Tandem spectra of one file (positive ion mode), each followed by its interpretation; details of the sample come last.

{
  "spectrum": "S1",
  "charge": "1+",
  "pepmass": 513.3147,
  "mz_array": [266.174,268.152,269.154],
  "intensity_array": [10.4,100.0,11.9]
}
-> The ion is C24H46N2NaO8+. Another ion of the same compound would help confirm this. Confidence 0.96. Retention time: 461 s.
Assigned peaks: 268.152 C12H23NNaO4+

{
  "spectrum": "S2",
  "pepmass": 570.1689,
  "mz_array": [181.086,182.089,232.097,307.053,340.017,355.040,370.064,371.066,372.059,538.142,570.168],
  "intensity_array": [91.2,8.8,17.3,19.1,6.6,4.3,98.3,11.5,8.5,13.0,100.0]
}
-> Not annotated. Retention time: 485 s.

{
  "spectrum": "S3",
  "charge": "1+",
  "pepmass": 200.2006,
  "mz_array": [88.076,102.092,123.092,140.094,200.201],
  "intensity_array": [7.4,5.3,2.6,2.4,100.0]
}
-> Likely formula C12H25NO ([M+H]+, ion C12H26NO+). Confidence 0.96. Retention time: 656 s.
Possible structures for C12H25NO [M+H]+ (probability): Dodecanamide, CCCCCCCCCCCC(N)=O, p=0.41; not listed, p=0.59
Assigned peaks: 200.201 precursor; 102.092 C5H12NO+; 88.076 C4H10NO+

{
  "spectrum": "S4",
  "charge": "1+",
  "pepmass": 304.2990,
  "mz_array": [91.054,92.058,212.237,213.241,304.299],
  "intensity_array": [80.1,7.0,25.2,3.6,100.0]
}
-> Benzododecinium, CCCCCCCCCCCC[N+](C)(C)Cc1ccccc1 or a close isomer (C21H38N, [M]+). Confidence 0.96. Retention time: 702 s.
Possible structures for C21H38N [M]+ (probability): Benzododecinium, CCCCCCCCCCCC[N+](C)(C)Cc1ccccc1, p=0.96; not listed, p=0.04
Assigned peaks: 304.299 precursor; 212.237 C14H30N+; 91.054 C7H7+

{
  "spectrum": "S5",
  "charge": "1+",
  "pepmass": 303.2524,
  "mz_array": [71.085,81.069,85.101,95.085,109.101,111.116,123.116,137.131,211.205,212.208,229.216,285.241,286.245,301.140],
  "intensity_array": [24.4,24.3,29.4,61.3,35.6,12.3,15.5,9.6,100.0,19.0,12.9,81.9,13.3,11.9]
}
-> MG 14:0, C17H34O4, [M+H]+ (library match). Retention time: 781 s.
Assigned peaks: 285.241 C17H33O3+; 229.216 C14H29O2+; 211.205 C14H27O+; 137.131 C10H17+; 123.116 C9H15+; 111.116 C8H15+; 109.101 C8H13+; 95.085 C7H11+; 85.101 C6H13+; 81.069 C6H9+; 71.085 C5H11+

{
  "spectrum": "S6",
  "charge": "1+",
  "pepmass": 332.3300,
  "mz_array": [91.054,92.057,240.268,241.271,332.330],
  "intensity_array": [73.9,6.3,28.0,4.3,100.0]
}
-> Benzyl-dimethyl-tetradecylammonium, CCCCCCCCCCCCCC[N+](C)(C)Cc1ccccc1 or a close isomer (C23H42N, [M]+). Likely class: Benzene and substituted derivatives. Confidence 0.95. Retention time: 786 s.
Possible structures for C23H42N [M]+ (probability): Benzyl-dimethyl-tetradecylammonium, CCCCCCCCCCCCCC[N+](C)(C)Cc1ccccc1, p=0.95; not listed, p=0.05
Assigned peaks: 332.330 precursor; 240.268 C16H34N+; 91.054 C7H7+

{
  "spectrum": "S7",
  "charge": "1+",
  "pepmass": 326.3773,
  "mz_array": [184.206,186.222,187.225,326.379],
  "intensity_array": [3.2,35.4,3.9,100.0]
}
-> Didecyl-dimethylammonium, CCCCCCCCCC[N+](C)(C)CCCCCCCCCC or a close isomer (C22H48N, [M]+). Likely class: Organonitrogen compounds. Confidence 0.96. Retention time: 843 s.
Possible structures for C22H48N [M]+ (probability): Didecyl-dimethylammonium, CCCCCCCCCC[N+](C)(C)CCCCCCCCCC, p=0.96; not listed, p=0.04
Assigned peaks: 326.379 precursor; 186.222 C12H28N+; 184.206 C12H26N+

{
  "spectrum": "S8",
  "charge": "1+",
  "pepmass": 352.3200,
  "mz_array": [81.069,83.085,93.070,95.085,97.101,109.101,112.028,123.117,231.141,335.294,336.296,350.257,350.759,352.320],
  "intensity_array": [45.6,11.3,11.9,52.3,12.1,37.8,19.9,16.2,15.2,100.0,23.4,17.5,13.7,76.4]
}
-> The ion is C22H42NO2+. Confidence 1.00. Retention time: 861 s.
Assigned peaks: 352.320 precursor; 335.294 C22H39O2+; 123.117 C9H15+; 109.101 C8H13+; 97.101 C7H13+; 95.085 C7H11+; 93.070 C7H9+; 83.085 C6H11+; 81.069 C6H9+

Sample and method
Organism or sample type: Burkholderia cenocepacia
Acquired on: impact II
Sample: strain: K56-2; medium: M9 minimal medium; genotype: hmgA mutant (pyomelanin-producing); method: positive mode, impact II; extract: C18 SPE
Data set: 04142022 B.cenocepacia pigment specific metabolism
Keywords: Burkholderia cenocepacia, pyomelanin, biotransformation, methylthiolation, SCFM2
